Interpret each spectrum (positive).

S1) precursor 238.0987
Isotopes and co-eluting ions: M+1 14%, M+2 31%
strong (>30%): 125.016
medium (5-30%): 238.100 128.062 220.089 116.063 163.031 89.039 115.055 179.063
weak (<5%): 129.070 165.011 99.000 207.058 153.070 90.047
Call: Formula C13H16ClNO, ion [M+H]+. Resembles Ketamine (CNC1(c2ccccc2Cl)CCCCC1=O) but not peak for peak; possibly an isomer. Class: Benzenoids > Benzene and substituted derivatives. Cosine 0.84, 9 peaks. Retention time: 1865 s. Energy setting: 53.
Assigned peaks: 89.039 = C7H5+; 99.000 = C5H4Cl+; 115.055 = C9H7+; 125.016 = C7H6Cl+; 129.070 = C10H9+; 163.031 = C10H8Cl+; 165.011 = C9H6ClO+; 238.100 = C13H17ClNO+ precursor

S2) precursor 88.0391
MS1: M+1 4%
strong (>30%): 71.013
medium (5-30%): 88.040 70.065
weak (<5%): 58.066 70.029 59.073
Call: The ion is C3H6NO2+. Estimated probability 1.00. Retention time: 1865 s. Energy setting: 53.
Assigned peaks: 70.029 = C3H4NO+; 71.013 = C3H3O2+; 88.040 = C3H6NO2+ precursor

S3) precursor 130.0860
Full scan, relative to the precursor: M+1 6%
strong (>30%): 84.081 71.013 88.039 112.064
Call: The ion is C6H12NO2+. Class: Carboxylic acids and derivatives. Estimated probability 0.99. Retention time: 1869 s. Energy setting: 53.
Assigned peaks: 71.013 = C3H3O2+; 84.081 = C5H10N+; 88.039 = C3H6NO2+

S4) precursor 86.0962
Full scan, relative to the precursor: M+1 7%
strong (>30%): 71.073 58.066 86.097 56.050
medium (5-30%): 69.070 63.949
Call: The ion is C5H12N+. Class: Organonitrogen compounds. Estimated probability 1.00. Retention time: 1869 s. Energy setting: 53.
Assigned peaks: 56.050 = C3H6N+; 58.066 = C3H8N+; 69.070 = C5H9+; 86.097 = C5H12N+ precursor

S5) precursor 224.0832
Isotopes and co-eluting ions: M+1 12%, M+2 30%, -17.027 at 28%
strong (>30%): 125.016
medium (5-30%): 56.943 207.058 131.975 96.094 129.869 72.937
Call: The ion is C12H15ClNO+. Estimated probability 0.91. Retention time: 1872 s. Energy setting: 53.
Assigned peaks: 125.016 = C7H6Cl+; 207.058 = C12H12ClO+

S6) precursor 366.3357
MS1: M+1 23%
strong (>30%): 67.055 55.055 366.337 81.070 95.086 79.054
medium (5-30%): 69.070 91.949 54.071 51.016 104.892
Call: The ion is C23H44NO2+. Estimated probability 0.99. Retention time: 1876 s. Energy setting: 53.
Assigned peaks: 55.055 = C4H7+; 67.055 = C5H7+; 69.070 = C5H9+; 79.054 = C6H7+; 81.070 = C6H9+; 95.086 = C7H11+; 366.337 = C23H44NO2+ precursor

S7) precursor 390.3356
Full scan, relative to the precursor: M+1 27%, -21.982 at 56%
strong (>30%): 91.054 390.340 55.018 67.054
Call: The ion is C25H44NO2+. Estimated probability 0.96. Retention time: 1876 s. Energy setting: 53.
Assigned peaks: 55.018 = C3H3O+; 67.054 = C5H7+; 91.054 = C7H7+; 390.340 = C25H44NO2+ precursor

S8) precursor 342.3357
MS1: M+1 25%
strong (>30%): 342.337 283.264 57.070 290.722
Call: The ion is C21H44NO2+. Estimated probability 0.98. Retention time: 1880 s. Energy setting: 53.
Assigned peaks: 57.070 = C4H9+; 283.264 = C18H35O2+; 342.337 = C21H44NO2+ precursor

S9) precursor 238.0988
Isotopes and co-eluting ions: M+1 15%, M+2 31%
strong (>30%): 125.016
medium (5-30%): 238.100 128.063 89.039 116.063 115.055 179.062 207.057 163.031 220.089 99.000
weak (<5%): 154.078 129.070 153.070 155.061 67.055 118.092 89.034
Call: Level 3: C13H16ClNO | [M+H]+ | Ketamine or isomer | CNC1(c2ccccc2Cl)CCCCC1=O. Class: Benzenoids / Benzene and substituted derivatives. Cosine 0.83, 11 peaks. Retention time: 1886 s. Energy setting: 53.
Assigned peaks: 67.055 = C5H7+; 89.039 = C7H5+; 99.000 = C5H4Cl+; 115.055 = C9H7+; 125.016 = C7H6Cl+; 128.063 = C10H8+•; 129.070 = C10H9+; 163.031 = C10H8Cl+; 238.100 = C13H17ClNO+ precursor

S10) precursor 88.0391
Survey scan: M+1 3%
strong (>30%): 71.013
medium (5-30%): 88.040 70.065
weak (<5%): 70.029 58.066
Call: The ion is C3H6NO2+. Estimated probability 1.00. Retention time: 1886 s. Energy setting: 53.
Assigned peaks: 70.029 = C3H4NO+; 71.013 = C3H3O2+; 88.040 = C3H6NO2+ precursor

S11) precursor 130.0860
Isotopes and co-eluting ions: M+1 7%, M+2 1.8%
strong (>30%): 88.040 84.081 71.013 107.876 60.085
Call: The ion is C6H12NO2+. Class: Carboxylic acids and derivatives. Estimated probability 0.99. Retention time: 1890 s. Energy setting: 53.
Assigned peaks: 71.013 = C3H3O2+; 84.081 = C5H10N+; 88.040 = C3H6NO2+

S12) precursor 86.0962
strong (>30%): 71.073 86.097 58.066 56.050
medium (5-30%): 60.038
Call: The ion is C5H12N+. Class: Organonitrogen compounds. Estimated probability 1.00. Retention time: 1890 s. Energy setting: 53.
Assigned peaks: 56.050 = C3H6N+; 58.066 = C3H8N+; 86.097 = C5H12N+ precursor

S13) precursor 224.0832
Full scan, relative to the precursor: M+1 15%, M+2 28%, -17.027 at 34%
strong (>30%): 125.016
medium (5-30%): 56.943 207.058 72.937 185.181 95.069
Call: The ion is C12H15ClNO+. Estimated probability 0.91. Retention time: 1893 s. Energy setting: 53.
Assigned peaks: 125.016 = C7H6Cl+; 207.058 = C12H12ClO+

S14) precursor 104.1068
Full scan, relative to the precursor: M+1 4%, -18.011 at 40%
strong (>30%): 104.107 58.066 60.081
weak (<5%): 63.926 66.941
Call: The ion is C5H14NO+. Class: Organonitrogen compounds. Estimated probability 1.00. Retention time: 1900 s. Energy setting: 53.
Assigned peaks: 58.066 = C3H8N+; 60.081 = C3H10N+; 104.107 = C5H14NO+ precursor

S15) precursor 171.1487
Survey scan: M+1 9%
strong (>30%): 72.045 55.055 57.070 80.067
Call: The ion is C9H19N2O+. Estimated probability 0.97. Retention time: 1901 s. Energy setting: 53.
Ranked candidates for C9H18N2O [M+H]+: 3-Cyclohexyl-1,1-dimethylurea, CN(C)C(=O)NC1CCCCC1, p=0.25; other, p=0.75
Assigned peaks: 55.055 = C4H7+; 57.070 = C4H9+; 72.045 = C3H6NO+

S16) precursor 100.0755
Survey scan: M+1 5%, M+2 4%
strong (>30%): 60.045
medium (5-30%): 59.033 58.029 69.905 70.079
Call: The ion is C5H10NO+. Estimated probability 1.00. Retention time: 1904 s. Energy setting: 53.
Assigned peaks: 58.029 = C2H4NO+; 60.045 = C2H6NO+

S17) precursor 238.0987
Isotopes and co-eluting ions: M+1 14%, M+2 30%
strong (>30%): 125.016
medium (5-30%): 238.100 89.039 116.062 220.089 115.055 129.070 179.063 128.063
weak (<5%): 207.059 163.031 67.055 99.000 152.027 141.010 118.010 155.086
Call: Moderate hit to Ketamine, CNC1(c2ccccc2Cl)CCCCC1=O; C13H16ClNO as [M+H]+. The formula is firmer than the structure. Belongs to Benzenoids / Benzene and substituted derivatives. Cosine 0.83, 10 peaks. Retention time: 1907 s. Energy setting: 53.
Assigned peaks: 67.055 = C5H7+; 89.039 = C7H5+; 99.000 = C5H4Cl+; 115.055 = C9H7+; 125.016 = C7H6Cl+; 129.070 = C10H9+; 141.010 = C7H6ClO+; 152.027 = C8H7ClN+; 163.031 = C10H8Cl+; 238.100 = C13H17ClNO+ precursor

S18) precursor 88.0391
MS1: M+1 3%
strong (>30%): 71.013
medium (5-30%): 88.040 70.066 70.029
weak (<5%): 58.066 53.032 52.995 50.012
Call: The ion is C3H6NO2+. Estimated probability 1.00. Retention time: 1907 s. Energy setting: 53.
Assigned peaks: 70.029 = C3H4NO+; 71.013 = C3H3O2+; 88.040 = C3H6NO2+ precursor

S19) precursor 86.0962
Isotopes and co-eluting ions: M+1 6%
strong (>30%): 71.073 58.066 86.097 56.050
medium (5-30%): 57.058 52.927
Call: The ion is C5H12N+. Class: Organonitrogen compounds. Estimated probability 1.00. Retention time: 1915 s. Energy setting: 53.
Assigned peaks: 56.050 = C3H6N+; 58.066 = C3H8N+; 86.097 = C5H12N+ precursor

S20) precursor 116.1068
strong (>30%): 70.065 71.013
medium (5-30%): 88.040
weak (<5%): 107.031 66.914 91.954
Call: The ion is C6H14NO+. Estimated probability 1.00. Retention time: 1915 s. Energy setting: 53.
Assigned peaks: 70.065 = C4H8N+

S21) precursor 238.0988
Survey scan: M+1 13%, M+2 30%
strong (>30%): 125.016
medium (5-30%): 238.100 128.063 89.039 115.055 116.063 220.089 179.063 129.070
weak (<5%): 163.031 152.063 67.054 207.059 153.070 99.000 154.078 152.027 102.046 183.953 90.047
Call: The ion is C13H17ClNO+. Class: Benzene and substituted derivatives. Estimated probability 1.00. Retention time: 1928 s. Energy setting: 53.
Assigned peaks: 89.039 = C7H5+; 115.055 = C9H7+; 125.016 = C7H6Cl+; 128.063 = C10H8+•; 129.070 = C10H9+; 163.031 = C10H8Cl+; 179.063 = C11H12Cl+; 220.089 = C13H15ClN+; 238.100 = C13H17ClNO+ precursor

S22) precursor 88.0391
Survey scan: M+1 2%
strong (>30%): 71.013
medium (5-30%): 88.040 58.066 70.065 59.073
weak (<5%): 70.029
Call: The ion is C3H6NO2+. Estimated probability 1.00. Retention time: 1929 s. Energy setting: 53.
Assigned peaks: 71.013 = C3H3O2+; 88.040 = C3H6NO2+ precursor

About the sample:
Organism: Rattus norvegicus
MS platform: Thermo Q Exactive Orbitrap
Material: serum
Health: control (group housed)
Time: 3 weeks treatment
Treatment: vehicle (saline)
Sample: chromatography: HILIC; SeQuant ZIC-HILIC (150 x 2.1mm,5um); group: Control
Title: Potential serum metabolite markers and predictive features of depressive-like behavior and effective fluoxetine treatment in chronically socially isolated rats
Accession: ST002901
